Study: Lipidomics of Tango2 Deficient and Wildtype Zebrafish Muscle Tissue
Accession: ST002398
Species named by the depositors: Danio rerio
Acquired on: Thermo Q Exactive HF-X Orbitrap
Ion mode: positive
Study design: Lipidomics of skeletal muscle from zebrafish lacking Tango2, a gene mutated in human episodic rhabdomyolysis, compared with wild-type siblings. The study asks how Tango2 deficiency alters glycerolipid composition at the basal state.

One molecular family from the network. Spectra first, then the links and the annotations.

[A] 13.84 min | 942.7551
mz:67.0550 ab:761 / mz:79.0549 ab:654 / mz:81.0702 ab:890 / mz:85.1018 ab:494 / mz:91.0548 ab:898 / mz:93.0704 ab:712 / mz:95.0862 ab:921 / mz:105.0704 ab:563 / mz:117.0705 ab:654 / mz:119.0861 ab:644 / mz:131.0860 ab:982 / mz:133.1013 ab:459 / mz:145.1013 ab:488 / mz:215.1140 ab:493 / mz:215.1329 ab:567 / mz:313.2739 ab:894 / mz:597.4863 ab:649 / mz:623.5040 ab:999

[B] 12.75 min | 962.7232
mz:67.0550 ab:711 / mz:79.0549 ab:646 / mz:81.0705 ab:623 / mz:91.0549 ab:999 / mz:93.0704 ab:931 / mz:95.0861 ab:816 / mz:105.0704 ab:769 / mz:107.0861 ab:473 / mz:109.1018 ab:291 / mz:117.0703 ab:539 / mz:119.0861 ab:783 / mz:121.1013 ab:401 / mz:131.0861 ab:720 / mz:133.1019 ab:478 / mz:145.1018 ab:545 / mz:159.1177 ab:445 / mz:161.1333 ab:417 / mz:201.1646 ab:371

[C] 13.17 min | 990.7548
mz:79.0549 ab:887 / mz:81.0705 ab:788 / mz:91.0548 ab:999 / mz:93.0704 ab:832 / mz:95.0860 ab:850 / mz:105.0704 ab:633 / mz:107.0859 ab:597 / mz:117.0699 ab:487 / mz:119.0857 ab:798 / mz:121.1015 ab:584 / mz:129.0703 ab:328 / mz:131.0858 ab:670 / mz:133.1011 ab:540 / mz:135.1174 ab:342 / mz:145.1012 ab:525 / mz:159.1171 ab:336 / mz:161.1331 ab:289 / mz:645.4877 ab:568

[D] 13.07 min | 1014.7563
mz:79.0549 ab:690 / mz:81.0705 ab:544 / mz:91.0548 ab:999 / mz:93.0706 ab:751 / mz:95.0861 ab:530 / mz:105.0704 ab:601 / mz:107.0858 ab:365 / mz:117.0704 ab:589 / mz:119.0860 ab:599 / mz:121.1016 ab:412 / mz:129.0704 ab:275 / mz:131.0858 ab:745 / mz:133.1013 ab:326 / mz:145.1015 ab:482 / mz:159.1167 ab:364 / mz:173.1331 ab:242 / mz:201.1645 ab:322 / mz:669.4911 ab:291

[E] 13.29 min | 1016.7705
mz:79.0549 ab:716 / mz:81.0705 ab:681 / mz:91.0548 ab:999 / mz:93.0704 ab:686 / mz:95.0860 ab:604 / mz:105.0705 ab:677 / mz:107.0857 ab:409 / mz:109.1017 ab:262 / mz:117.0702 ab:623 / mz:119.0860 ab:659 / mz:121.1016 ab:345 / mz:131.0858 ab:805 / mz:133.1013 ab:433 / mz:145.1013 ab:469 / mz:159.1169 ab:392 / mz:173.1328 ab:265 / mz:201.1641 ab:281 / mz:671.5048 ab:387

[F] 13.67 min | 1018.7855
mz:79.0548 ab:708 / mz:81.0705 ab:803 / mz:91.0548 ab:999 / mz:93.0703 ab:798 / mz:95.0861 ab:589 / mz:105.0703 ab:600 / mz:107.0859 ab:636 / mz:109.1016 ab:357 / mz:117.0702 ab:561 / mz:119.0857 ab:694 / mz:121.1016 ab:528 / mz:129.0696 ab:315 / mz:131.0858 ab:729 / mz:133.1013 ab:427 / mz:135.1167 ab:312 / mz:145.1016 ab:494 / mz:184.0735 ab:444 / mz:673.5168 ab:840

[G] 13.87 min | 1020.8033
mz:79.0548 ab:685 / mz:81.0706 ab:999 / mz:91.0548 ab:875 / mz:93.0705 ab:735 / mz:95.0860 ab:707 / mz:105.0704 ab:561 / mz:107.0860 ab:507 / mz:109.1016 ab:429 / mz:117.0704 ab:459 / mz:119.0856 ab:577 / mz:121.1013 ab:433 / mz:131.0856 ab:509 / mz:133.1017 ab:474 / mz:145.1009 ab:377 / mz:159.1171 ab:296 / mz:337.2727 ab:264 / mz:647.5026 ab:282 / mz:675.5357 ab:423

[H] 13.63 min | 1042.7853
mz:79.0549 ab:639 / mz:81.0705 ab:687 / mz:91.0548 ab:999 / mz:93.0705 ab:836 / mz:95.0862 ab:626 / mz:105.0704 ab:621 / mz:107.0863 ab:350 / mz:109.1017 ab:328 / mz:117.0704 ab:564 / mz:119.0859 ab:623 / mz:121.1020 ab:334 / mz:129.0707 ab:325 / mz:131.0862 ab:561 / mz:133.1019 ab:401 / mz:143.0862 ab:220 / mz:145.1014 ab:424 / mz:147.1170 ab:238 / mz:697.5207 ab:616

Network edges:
E vs D: delta m/z 2.0142, +H2
E vs B: delta m/z 54.0473, +C4H6
G vs E: delta m/z 4.0328, +H4
E vs C: delta m/z 26.0157, +C2H2
H vs E: delta m/z 26.0148, +C2H2
F vs D: delta m/z 4.0291, +H4
D vs A: delta m/z 72.0012, +C6

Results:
E: Ion C67H102NO6+, likely [M+NH4]+ of C67H98O6; structure open. Class: Glycerolipids.
D: Best ion formula, uncertain: C67H100NO6+.
B: Best ion formula, uncertain: C63H96NO6+.
G: Ion C67H106NO6+, likely [M+NH4]+ of C67H102O6; structure open. Class: Glycerolipids.
C: The ion is C65H100NO6+.
H: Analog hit: TG 60:13 | [M+NH4]+ | delta +76.0313 | +C6H4. Formula C69H100O6, [M+NH4]+. The formula is firmer than the structure.
F: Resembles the [M+NH4]+ spectrum of TG 62:15 (m/z 990.7545); the precursor differs by +C2H4. So [M+NH4]+ of C67H100O6. Likely change: C2H4 more (chain two carbons longer, or two methyls). The scaffold is a hypothesis.
A: The ion is C61H100NO6+. Class: Glycerolipids.
